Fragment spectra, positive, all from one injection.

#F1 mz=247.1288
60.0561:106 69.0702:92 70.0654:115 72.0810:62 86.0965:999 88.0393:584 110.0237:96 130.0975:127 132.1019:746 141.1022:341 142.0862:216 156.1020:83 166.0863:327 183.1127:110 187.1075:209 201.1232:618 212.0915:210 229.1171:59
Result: aspartylleucine, C10H18N2O5, [M+H]+, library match (level 2). SMILES CC(C)CC(NC(=O)C(N)CC(=O)O)C(=O)O Regioisomers cannot be ruled out by MS2. Belongs to Organic acids and derivatives / Carboxylic acids and derivatives. Retention time: 0.6 min.
Peak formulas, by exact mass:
  69.0702: C5H9+
  70.0654: C4H8N+
  72.0810: C4H10N+
  86.0965: C5H12N+
  88.0393: C3H6NO2+
  110.0237: C5H4NO2+
  132.1019: C6H14NO2+
  141.1022: C7H13N2O+
  156.1020: C8H14NO2+ (loss of C2H5NO3)
  166.0863: C9H12NO2+ (loss of CH7NO3)
  183.1127: C9H15N2O2+ (loss of CH2O2 + H2O)
  187.1075: C8H15N2O3+ (loss of C2H4O2)
  201.1232: C9H17N2O3+ (loss of CH2O2)
  212.0915: C10H14NO4+ (loss of H2O + NH3)

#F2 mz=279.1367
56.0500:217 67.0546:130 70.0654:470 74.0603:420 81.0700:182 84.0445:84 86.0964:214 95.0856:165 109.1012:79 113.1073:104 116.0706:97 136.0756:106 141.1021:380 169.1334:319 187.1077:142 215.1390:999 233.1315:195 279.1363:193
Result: Ion C11H23N2O4S+, likely [M+H]+ of C11H22N2O4S; structure open. Likely class: Carboxylic acids and derivatives. Estimated probability 0.95. Retention time: 0.6 min.
Peak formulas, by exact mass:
  56.0500: C3H6N+
  67.0546: C5H7+
  70.0654: C4H8N+
  74.0603: C3H8NO+
  81.0700: C6H9+
  84.0445: C4H6NO+
  86.0964: C5H12N+
  95.0856: C7H11+
  109.1012: C8H13+
  113.1073: C6H13N2+
  116.0706: C5H10NO2+
  136.0756: C8H10NO+
  141.1021: C7H13N2O+
  169.1334: C9H17N2O+
  187.1077: C8H15N2O3+ (loss of C3H8OS)
  215.1390: C10H19N2O3+ (loss of CH4OS)
  233.1315: C10H21N2O2S+ (loss of CH2O2)
  279.1363: C11H23N2O4S+ precursor

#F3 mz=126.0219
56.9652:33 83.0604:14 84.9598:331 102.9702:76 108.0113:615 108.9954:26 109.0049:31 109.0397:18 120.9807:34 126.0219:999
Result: [M+H]+ of C2H7NO3S: Taurine, NCCS(=O)(=O)O, or an isomer much like it. Likely class: Organic sulfonic acids and derivatives. Estimated probability 0.93. Retention time: 0.3 min.
Chance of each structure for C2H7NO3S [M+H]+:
  Taurine, NCCS(=O)(=O)O (0.48)
  something else (0.52)
Peak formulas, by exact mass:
  108.0113: C2H6NO2S+ (loss of H2O)
  108.9954: C2H5O3S+ (loss of NH3)
  126.0219: C2H8NO3S+ precursor

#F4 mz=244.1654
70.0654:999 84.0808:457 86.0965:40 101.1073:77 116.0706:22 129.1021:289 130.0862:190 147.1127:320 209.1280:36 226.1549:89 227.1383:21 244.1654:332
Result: Ion formula C11H22N3O3+; adduct and structure open. Likely class: Carboxylic acids and derivatives. Estimated probability 1.00. Retention time: 0.4 min.
Peak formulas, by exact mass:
  70.0654: C4H8N+
  84.0808: C5H10N+
  86.0965: C5H12N+
  101.1073: C5H13N2+
  129.1021: C6H13N2O+
  130.0862: C6H12NO2+
  147.1127: C6H15N2O2+ (loss of C5H7NO)
  226.1549: C11H20N3O2+ (loss of H2O)
  244.1654: C11H22N3O3+ precursor

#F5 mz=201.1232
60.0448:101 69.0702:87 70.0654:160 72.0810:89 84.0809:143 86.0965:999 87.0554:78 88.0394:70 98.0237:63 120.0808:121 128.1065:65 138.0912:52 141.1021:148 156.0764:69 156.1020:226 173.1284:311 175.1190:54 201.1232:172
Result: Ion formula C9H17N2O3+; adduct and structure open. Estimated probability 0.98. Retention time: 0.6 min.
Peak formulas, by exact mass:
  60.0448: C2H6NO+
  69.0702: C5H9+
  70.0654: C4H8N+
  72.0810: C4H10N+
  84.0809: C5H10N+
  86.0965: C5H12N+
  87.0554: C3H7N2O+
  88.0394: C3H6NO2+
  98.0237: C4H4NO2+
  120.0808: C8H10N+ (loss of CH7NO3)
  128.1065: C7H14NO+ (loss of C2H3NO2)
  138.0912: C8H12NO+ (loss of CH5NO2)
  141.1021: C7H13N2O+ (loss of C2H4O2)
  156.1020: C8H14NO2+ (loss of CH3NO)
  173.1284: C8H17N2O2+ (loss of CO)
  201.1232: C9H17N2O3+ precursor

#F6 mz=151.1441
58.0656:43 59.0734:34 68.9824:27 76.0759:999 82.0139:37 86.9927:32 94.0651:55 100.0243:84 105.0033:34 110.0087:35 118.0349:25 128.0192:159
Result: Ion formula C6H19N2O2+; adduct and structure open. Another ion of the same compound would help confirm this. Estimated probability 0.94. Retention time: 0.3 min.
Peak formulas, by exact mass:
  58.0656: C3H8N+ (loss of C3H11NO2)
  76.0759: C3H10NO+ (loss of C3H9NO)

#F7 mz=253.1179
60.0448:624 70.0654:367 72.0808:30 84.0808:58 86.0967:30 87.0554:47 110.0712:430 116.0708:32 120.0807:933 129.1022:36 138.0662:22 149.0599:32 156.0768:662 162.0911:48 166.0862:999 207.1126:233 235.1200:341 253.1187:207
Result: [M+H]+ of C12H16N2O4: Ser-phe, NC(CO)C(=O)NC(Cc1ccccc1)C(=O)O, or an isomer much like it. Likely class: Carboxylic acids and derivatives. Estimated probability 0.90. Retention time: 0.7 min.
Chance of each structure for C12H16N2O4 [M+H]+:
  Ser-phe, NC(CO)C(=O)NC(Cc1ccccc1)C(=O)O (0.90)
  something else (0.10)
Peak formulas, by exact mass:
  60.0448: C2H6NO+
  70.0654: C4H8N+
  84.0808: C5H10N+
  87.0554: C3H7N2O+
  120.0807: C8H10N+
  162.0911: C10H12NO+ (loss of C2H5NO3)
  166.0862: C9H12NO2+ (loss of C3H5NO2)
  207.1126: C11H15N2O2+ (loss of CH2O2)
  253.1187: C12H17N2O4+ precursor

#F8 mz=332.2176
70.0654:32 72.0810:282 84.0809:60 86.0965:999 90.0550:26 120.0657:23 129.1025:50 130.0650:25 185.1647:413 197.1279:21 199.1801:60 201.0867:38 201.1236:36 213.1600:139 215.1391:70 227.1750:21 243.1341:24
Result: Ion C15H30N3O5+, likely [M+H]+ of C15H29N3O5; structure open. Estimated probability 0.98. Retention time: 0.6 min.
Chance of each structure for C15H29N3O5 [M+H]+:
  Leu-Val-Thr, CC(C)CC(N)C(=O)NC(C(=O)NC(C(=O)O)C(C)O)C(C)C (0.09)
  Ile-Val-Thr, CCC(C)C(N)C(=O)NC(C(=O)NC(C(=O)O)C(C)O)C(C)C (0.03)
  something else (0.88)
Peak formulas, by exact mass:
  72.0810: C4H10N+
  84.0809: C5H10N+
  86.0965: C5H12N+
  129.1025: C6H13N2O+
  185.1647: C10H21N2O+
  199.1801: C11H23N2O+
  213.1600: C11H21N2O2+
  215.1391: C10H19N2O3+

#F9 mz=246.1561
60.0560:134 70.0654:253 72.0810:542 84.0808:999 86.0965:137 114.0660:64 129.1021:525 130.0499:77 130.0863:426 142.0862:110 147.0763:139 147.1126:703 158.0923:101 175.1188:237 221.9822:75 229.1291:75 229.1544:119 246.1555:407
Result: Ion C9H20N5O3+, likely [M+H]+ of C9H19N5O3; structure open. Likely class: Carboxylic acids and derivatives. Estimated probability 0.96. Retention time: 0.3 min.
Chance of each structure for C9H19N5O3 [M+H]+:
  alanylarginine, CC(N)C(=O)NC(CCCN=C(N)N)C(=O)O (0.22)
  Arginylalanine, CC(NC(=O)C(N)CCCNC(=N)N)C(=O)O (0.13)
  something else (0.65)
Peak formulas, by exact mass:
  70.0654: C4H8N+
  72.0810: C4H10N+
  84.0808: C5H10N+
  86.0965: C5H12N+
  114.0660: C4H8N3O+
  129.1021: C6H13N2O+
  130.0499: C5H8NO3+
  130.0863: C6H12NO2+
  142.0862: C7H12NO2+
  147.0763: C5H11N2O3+ (loss of C4H9N3)
  147.1126: C6H15N2O2+ (loss of C3H5N3O)
  158.0923: C6H12N3O2+ (loss of C3H8N2O)
  175.1188: C6H15N4O2+ (loss of C3H5NO)
  229.1291: C9H17N4O3+ (loss of NH3)
  246.1555: C9H20N5O3+ precursor

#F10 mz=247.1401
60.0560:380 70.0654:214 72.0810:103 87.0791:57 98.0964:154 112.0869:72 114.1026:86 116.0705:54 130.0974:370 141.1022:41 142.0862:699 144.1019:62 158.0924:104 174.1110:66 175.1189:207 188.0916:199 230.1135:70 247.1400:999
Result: Ion C9H19N4O4+, likely [M+H]+ of C9H18N4O4; structure open. Likely class: Carboxylic acids and derivatives. Estimated probability 0.98. Retention time: 0.3 min.
Chance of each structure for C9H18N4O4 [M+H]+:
  Octopine, CC(NC(CCCNC(=N)N)C(=O)O)C(=O)O (0.47)
  something else (0.53)
Peak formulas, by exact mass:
  70.0654: C4H8N+
  72.0810: C4H10N+
  98.0964: C6H12N+
  112.0869: C5H10N3+
  114.1026: C5H12N3+
  116.0705: C5H10NO2+
  130.0974: C5H12N3O+
  141.1022: C7H13N2O+
  142.0862: C7H12NO2+
  144.1019: C7H14NO2+
  158.0924: C6H12N3O2+ (loss of C3H7NO2)
  175.1189: C6H15N4O2+ (loss of C3H4O2)
  188.0916: C8H14NO4+ (loss of CH5N3)
  230.1135: C9H16N3O4+ (loss of NH3)
  247.1400: C9H19N4O4+ precursor

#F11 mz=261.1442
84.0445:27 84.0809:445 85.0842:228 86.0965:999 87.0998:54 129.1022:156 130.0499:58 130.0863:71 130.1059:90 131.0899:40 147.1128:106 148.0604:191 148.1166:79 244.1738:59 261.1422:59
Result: Level 3: C11H20N2O5 | [M+H]+ | Leu-Glu or isomer | CC(C)CC(N)C(=O)NC(CCC(=O)O)C(=O)O. Class: Carboxylic acids and derivatives. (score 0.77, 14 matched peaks). Retention time: 0.4 min.
Peak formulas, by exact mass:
  84.0445: C4H6NO+
  84.0809: C5H10N+
  86.0965: C5H12N+
  129.1022: C6H13N2O+
  130.0499: C5H8NO3+
  130.0863: C6H12NO2+
  147.1128: C6H15N2O2+
  148.0604: C5H10NO4+
  261.1422: C11H21N2O5+ precursor

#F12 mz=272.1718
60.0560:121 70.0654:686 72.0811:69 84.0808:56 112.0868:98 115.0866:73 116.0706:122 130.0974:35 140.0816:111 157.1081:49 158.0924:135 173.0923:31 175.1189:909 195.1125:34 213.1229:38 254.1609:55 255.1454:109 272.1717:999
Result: C11H21N5O3, [M+H]+: Prolylarginine or an isomer (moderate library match). N=C(N)NCCCC(NC(=O)C1CCCN1)C(=O)O. Compound class: Organic acids and derivatives > Carboxylic acids and derivatives. Retention time: 0.4 min.
Peak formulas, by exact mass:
  70.0654: C4H8N+
  72.0811: C4H10N+
  84.0808: C5H10N+
  112.0868: C5H10N3+
  115.0866: C5H11N2O+
  116.0706: C5H10NO2+
  140.0816: C6H10N3O+
  157.1081: C6H13N4O+
  158.0924: C6H12N3O2+
  175.1189: C6H15N4O2+ (loss of C5H7NO)
  195.1125: C10H15N2O2+ (loss of CH7N3O)
  213.1229: C10H17N2O3+ (loss of CH5N3)
  254.1609: C11H20N5O2+ (loss of H2O)
  255.1454: C11H19N4O3+ (loss of NH3)
  272.1717: C11H22N5O3+ precursor

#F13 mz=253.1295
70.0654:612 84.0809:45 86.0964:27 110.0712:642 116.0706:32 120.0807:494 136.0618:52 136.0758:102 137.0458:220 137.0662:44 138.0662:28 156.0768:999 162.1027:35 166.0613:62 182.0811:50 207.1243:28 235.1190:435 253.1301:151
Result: Ion formula C11H17N4O3+; adduct and structure open. Likely class: Carboxylic acids and derivatives. Estimated probability 1.00. Retention time: 0.5 min.
Peak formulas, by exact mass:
  70.0654: C4H8N+
  84.0809: C5H10N+
  110.0712: C5H8N3+
  120.0807: C8H10N+
  136.0758: C8H10NO+
  137.0458: C5H5N4O+
  156.0768: C6H10N3O2+ (loss of C5H7NO)
  166.0613: C7H8N3O2+ (loss of C4H9NO)
  182.0811: C9H12NO3+ (loss of C2H5N3)
  235.1190: C11H15N4O2+ (loss of H2O)
  253.1301: C11H17N4O3+ precursor

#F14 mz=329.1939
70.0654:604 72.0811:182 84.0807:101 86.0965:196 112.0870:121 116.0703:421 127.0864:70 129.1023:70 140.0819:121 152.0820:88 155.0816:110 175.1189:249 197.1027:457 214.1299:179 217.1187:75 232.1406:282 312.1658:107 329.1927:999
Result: Ion C13H25N6O4+, likely [M+H]+ of C13H24N6O4; structure open. Likely class: Polypeptides. Estimated probability 0.97. Retention time: 0.7 min.
Peak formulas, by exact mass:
  70.0654: C4H8N+
  72.0811: C4H10N+
  84.0807: C5H10N+
  86.0965: C5H12N+
  112.0870: C5H10N3+
  116.0703: C5H10NO2+
  127.0864: C6H11N2O+
  129.1023: C6H13N2O+
  140.0819: C6H10N3O+
  152.0820: C7H10N3O+
  155.0816: C7H11N2O2+
  175.1189: C6H15N4O2+
  197.1027: C8H13N4O2+
  214.1299: C8H16N5O2+
  232.1406: C8H18N5O3+ (loss of C5H7NO)
  312.1658: C13H22N5O4+ (loss of NH3)
  329.1927: C13H25N6O4+ precursor

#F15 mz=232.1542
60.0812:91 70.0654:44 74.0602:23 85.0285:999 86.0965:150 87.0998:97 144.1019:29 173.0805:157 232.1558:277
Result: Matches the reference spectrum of CAR 4:0: C11H22NO4, ion [M]+. Branching and the place of the chain on the backbone are not determined. (acylcarnitine). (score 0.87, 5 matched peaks). Retention time: 0.6 min.
Peak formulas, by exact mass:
  60.0812: C3H10N+
  85.0285: C4H5O2+
  144.1019: C7H14NO2+ (loss of C4H8O2)
  173.0805: C8H13O4+ (loss of C3H9N)
  232.1558: C11H22NO4+ precursor

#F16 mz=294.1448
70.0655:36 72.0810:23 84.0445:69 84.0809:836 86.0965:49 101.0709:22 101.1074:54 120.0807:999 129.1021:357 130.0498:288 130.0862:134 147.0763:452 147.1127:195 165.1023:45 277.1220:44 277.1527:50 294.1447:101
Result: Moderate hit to Phe-Gln, NC(=O)CCC(NC(=O)C(N)Cc1ccccc1)C(=O)O; C14H19N3O4 as [M+H]+. The formula is firmer than the structure. Class: Carboxylic acids and derivatives. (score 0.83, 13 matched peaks). Retention time: 0.5 min.
Peak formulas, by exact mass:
  84.0445: C4H6NO+
  84.0809: C5H10N+
  86.0965: C5H12N+
  101.0709: C4H9N2O+
  101.1074: C5H13N2+
  120.0807: C8H10N+
  129.1021: C6H13N2O+
  130.0498: C5H8NO3+
  130.0862: C6H12NO2+
  147.0763: C5H11N2O3+
  147.1127: C6H15N2O2+
  165.1023: C9H13N2O+
  294.1447: C14H20N3O4+ precursor

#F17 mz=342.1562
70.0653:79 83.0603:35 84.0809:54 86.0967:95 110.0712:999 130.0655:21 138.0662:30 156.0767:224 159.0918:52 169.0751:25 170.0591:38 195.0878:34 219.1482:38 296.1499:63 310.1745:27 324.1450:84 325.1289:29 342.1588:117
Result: Tentative: His Trp from METLIN (C17H19N5O3, [M+H]+), NC(Cc1c[nH]cn1)C(=O)NC(Cc1c[nH]c2ccccc12)C(=O)O, or a close isomer. Class: Organic acids and derivatives > Carboxylic acids and derivatives. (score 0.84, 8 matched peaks). Retention time: 0.7 min.
Peak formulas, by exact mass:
  83.0603: C4H7N2+
  110.0712: C5H8N3+
  138.0662: C6H8N3O+
  156.0767: C6H10N3O2+
  159.0918: C10H11N2+
  195.0878: C8H11N4O2+
  296.1499: C16H18N5O+ (loss of CH2O2)
  324.1450: C17H18N5O2+ (loss of H2O)
  342.1588: C17H20N5O3+ precursor

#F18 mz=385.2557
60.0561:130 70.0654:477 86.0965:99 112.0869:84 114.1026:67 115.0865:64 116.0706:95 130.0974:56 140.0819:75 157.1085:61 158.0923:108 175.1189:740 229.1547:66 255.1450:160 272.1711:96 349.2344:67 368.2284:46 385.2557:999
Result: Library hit: CCC(C)C(N)C(=O)N1CCCC1C(=O)NC(CCCN=C(N)N)C(=O)O; C17H32N6O4; [M+H]+. Stereochemistry is not determined. Retention time: 0.5 min.
Peak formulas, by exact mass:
  70.0654: C4H8N+
  86.0965: C5H12N+
  112.0869: C5H10N3+
  114.1026: C5H12N3+
  115.0865: C5H11N2O+
  116.0706: C5H10NO2+
  130.0974: C5H12N3O+
  140.0819: C6H10N3O+
  157.1085: C6H13N4O+
  158.0923: C6H12N3O2+
  175.1189: C6H15N4O2+
  229.1547: C11H21N2O3+
  255.1450: C11H19N4O3+
  272.1711: C11H22N5O3+
  349.2344: C17H29N6O2+ (loss of 2 H2O)
  368.2284: C17H30N5O4+ (loss of NH3)
  385.2557: C17H33N6O4+ precursor

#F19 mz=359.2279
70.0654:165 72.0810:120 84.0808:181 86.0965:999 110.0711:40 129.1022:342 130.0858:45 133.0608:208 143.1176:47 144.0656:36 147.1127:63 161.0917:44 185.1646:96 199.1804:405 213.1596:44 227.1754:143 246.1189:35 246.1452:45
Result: Ion C16H31N4O5+, likely [M+H]+ of C16H30N4O5; structure open. Likely class: Polypeptides. Estimated probability 0.97. Retention time: 0.7 min.
Peak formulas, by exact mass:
  70.0654: C4H8N+
  72.0810: C4H10N+
  84.0808: C5H10N+
  86.0965: C5H12N+
  129.1022: C6H13N2O+
  130.0858: C6H12NO2+
  133.0608: C4H9N2O3+
  143.1176: C7H15N2O+
  147.1127: C6H15N2O2+
  161.0917: C6H13N2O3+
  185.1646: C10H21N2O+
  199.1804: C11H23N2O+
  213.1596: C11H21N2O2+
  227.1754: C12H23N2O2+
  246.1452: C10H20N3O4+

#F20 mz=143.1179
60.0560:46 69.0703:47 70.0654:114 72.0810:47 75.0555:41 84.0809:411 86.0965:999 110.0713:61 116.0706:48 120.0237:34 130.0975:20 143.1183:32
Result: Ion formula C7H15N2O+; adduct and structure open. Estimated probability 0.99. Retention time: 0.6 min.
Peak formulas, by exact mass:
  69.0703: C5H9+ (loss of C2H6N2O)
  70.0654: C4H8N+ (loss of C3H7NO)
  72.0810: C4H10N+ (loss of C3H5NO)
  75.0555: C2H7N2O+ (loss of C5H8)
  84.0809: C5H10N+ (loss of C2H5NO)
  86.0965: C5H12N+ (loss of C2H3NO)
  143.1183: C7H15N2O+ precursor

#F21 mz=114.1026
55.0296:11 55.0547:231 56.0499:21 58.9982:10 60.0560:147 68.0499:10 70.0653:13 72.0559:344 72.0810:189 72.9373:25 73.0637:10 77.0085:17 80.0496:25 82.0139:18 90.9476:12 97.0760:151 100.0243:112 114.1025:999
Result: Ion formula C5H12N3+; adduct and structure open. Estimated probability 1.00. Retention time: 0.3 min.
Peak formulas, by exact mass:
  55.0547: C4H7+ (loss of CH5N3)
  56.0499: C3H6N+ (loss of C2H6N2)
  72.0810: C4H10N+ (loss of CH2N2)
  97.0760: C5H9N2+ (loss of NH3)
  114.1025: C5H12N3+ precursor

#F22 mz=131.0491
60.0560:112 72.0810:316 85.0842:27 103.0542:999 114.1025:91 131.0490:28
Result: Ion formula C9H7O+; adduct and structure open. Estimated probability 0.96. Retention time: 0.5 min.
Chance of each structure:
  Cinnamic acid, O=C(O)C=Cc1ccccc1 as [M+H-H2O]+ (0.21)
  Indenone, O=C1C=Cc2ccccc21 as [M+H]+ (0.04)
  something else (0.75)
Peak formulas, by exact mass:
  103.0542: C8H7+ (loss of CO)
  131.0490: C9H7O+ precursor

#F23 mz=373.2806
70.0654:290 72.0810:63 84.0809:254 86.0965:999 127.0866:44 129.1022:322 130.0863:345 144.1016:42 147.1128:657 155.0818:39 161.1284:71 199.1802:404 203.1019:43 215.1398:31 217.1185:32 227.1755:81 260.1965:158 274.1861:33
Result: [M+H]+, C18H36N4O4, CCC(C)C(N)C(=O)NC(C(=O)NC(CCCCN)C(=O)O)C(C)CC, isoleucylisoleucyllysine [level 2] Isomers are not excluded. Compound class: Organic Polymers / Polypeptides. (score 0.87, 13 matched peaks). Retention time: 0.5 min.
Peak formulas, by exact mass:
  70.0654: C4H8N+
  72.0810: C4H10N+
  84.0809: C5H10N+
  86.0965: C5H12N+
  129.1022: C6H13N2O+
  130.0863: C6H12NO2+
  147.1128: C6H15N2O2+
  199.1802: C11H23N2O+
  227.1755: C12H23N2O2+
  260.1965: C12H26N3O3+

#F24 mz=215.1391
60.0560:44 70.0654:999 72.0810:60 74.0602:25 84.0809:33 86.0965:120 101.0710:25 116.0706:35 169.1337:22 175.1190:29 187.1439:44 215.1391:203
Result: Tentative: H-Pro-Val-OH (C10H18N2O3, [M+H]+), CC(C)C(NC(=O)C1CCCN1)C(=O)O, or a close isomer. Class: Carboxylic acids and derivatives. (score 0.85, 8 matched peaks). Retention time: 0.4 min.
Peak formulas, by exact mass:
  70.0654: C4H8N+
  72.0810: C4H10N+
  74.0602: C3H8NO+
  84.0809: C5H10N+
  86.0965: C5H12N+
  116.0706: C5H10NO2+ (loss of C5H9NO)
  169.1337: C9H17N2O+ (loss of CH2O2)
  187.1439: C9H19N2O2+ (loss of CO)
  215.1391: C10H19N2O3+ precursor

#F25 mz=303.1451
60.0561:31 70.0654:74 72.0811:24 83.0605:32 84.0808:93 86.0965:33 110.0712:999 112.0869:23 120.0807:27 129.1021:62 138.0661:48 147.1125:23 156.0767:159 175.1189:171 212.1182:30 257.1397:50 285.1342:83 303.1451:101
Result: Level 3: related to the [M+H]+ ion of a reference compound, O=C(Cc1ccccc1)NC(Cc1cnc[nH]1)C(=O)O, with +CH3N (+29.0265 Da). Ion C15H19N4O3+, neutral C15H18N4O3. The scaffold is a hypothesis. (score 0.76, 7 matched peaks). Retention time: 0.4 min.
Peak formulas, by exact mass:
  83.0605: C4H7N2+
  110.0712: C5H8N3+
  112.0869: C5H10N3+
  120.0807: C8H10N+
  156.0767: C6H10N3O2+
  257.1397: C14H17N4O+ (loss of CH2O2)
  285.1342: C15H17N4O2+ (loss of H2O)
  303.1451: C15H19N4O3+ precursor

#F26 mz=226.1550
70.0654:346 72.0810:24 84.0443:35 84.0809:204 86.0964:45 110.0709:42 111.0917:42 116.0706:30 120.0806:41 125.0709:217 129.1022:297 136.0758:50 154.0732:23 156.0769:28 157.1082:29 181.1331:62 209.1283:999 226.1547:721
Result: Ion C11H20N3O2+, likely [M+H]+ of C11H19N3O2; structure open. Likely class: Carboxylic acids and derivatives. Estimated probability 0.80. Retention time: 0.6 min.
Chance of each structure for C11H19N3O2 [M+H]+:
  NCCCCC1NC(=O)C2CCCN2C1=O (0.30)
  something else (0.70)
Peak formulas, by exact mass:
  70.0654: C4H8N+
  84.0809: C5H10N+
  86.0964: C5H12N+
  110.0709: C5H8N3+
  111.0917: C6H11N2+
  120.0806: C8H10N+
  125.0709: C6H9N2O+
  129.1022: C6H13N2O+ (loss of C5H7NO)
  136.0758: C8H10NO+ (loss of C3H10N2O)
  181.1331: C10H17N2O+ (loss of CH3NO)
  209.1283: C11H17N2O2+ (loss of NH3)
  226.1547: C11H20N3O2+ precursor

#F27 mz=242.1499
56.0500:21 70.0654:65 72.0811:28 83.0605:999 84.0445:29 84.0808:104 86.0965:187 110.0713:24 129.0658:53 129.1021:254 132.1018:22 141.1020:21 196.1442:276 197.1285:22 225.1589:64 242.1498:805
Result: Ion C11H20N3O3+, likely [M+H]+ of C11H19N3O3; structure open. Likely class: Carboxylic acids and derivatives. Estimated probability 0.84. Retention time: 0.6 min.
Chance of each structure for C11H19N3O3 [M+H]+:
  CCC(C)C(NC(=O)C1CCC(N)=N1)C(=O)O (in silico) (0.10)
  CC(C)CC(NC(=O)C1CCC(N)=N1)C(=O)O (in silico) (0.09)
  something else (0.81)
Peak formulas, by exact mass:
  70.0654: C4H8N+
  83.0605: C4H7N2+
  84.0808: C5H10N+
  86.0965: C5H12N+
  129.0658: C5H9N2O2+
  129.1021: C6H13N2O+
  196.1442: C10H18N3O+ (loss of CH2O2)
  242.1498: C11H20N3O3+ precursor

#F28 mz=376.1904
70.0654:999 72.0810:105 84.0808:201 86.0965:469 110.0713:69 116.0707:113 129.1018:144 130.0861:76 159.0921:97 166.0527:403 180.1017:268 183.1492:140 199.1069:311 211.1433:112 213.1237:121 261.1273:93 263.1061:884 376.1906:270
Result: Ion C16H30N3O5S+, likely [M+H]+ of C16H29N3O5S; structure open. Likely class: Polypeptides. Estimated probability 0.96. Retention time: 0.7 min.
Peak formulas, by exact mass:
  70.0654: C4H8N+
  72.0810: C4H10N+
  84.0808: C5H10N+
  86.0965: C5H12N+
  110.0713: C5H8N3+
  116.0707: C5H10NO2+
  129.1018: C6H13N2O+
  130.0861: C6H12NO2+
  159.0921: C10H11N2+
  166.0527: C5H12NO3S+
  180.1017: C10H14NO2+
  183.1492: C10H19N2O+
  199.1069: C9H15N2O3+
  211.1433: C11H19N2O2+
  213.1237: C10H17N2O3+
  261.1273: C11H21N2O3S+
  263.1061: C10H19N2O4S+
  376.1906: C16H30N3O5S+ precursor

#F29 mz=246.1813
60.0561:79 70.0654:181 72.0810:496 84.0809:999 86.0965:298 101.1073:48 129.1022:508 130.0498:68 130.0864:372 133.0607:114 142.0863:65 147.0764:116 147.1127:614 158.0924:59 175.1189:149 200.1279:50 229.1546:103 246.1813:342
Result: Ion C11H24N3O3+, likely [M+H]+ of C11H23N3O3; structure open. Likely class: Carboxylic acids and derivatives. Estimated probability 0.95. Retention time: 0.4 min.
Chance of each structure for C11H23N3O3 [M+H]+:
  Valyllysine, CC(C)C(N)C(=O)NC(CCCCN)C(=O)O (0.39)
  Lysylvaline, CC(C)C(NC(=O)C(N)CCCCN)C(=O)O (0.05)
  something else (0.56)
Peak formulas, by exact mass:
  70.0654: C4H8N+
  72.0810: C4H10N+
  84.0809: C5H10N+
  86.0965: C5H12N+
  101.1073: C5H13N2+
  129.1022: C6H13N2O+
  130.0498: C5H8NO3+
  130.0864: C6H12NO2+
  133.0607: C4H9N2O3+
  142.0863: C7H12NO2+
  147.0764: C5H11N2O3+ (loss of C6H13N)
  147.1127: C6H15N2O2+ (loss of C5H9NO)
  158.0924: C6H12N3O2+ (loss of C5H12O)
  200.1279: C10H18NO3+ (loss of CH6N2)
  229.1546: C11H21N2O3+ (loss of NH3)
  246.1813: C11H24N3O3+ precursor

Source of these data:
Source given for the study: environmental samples
MS platform: Q Exactive
Method: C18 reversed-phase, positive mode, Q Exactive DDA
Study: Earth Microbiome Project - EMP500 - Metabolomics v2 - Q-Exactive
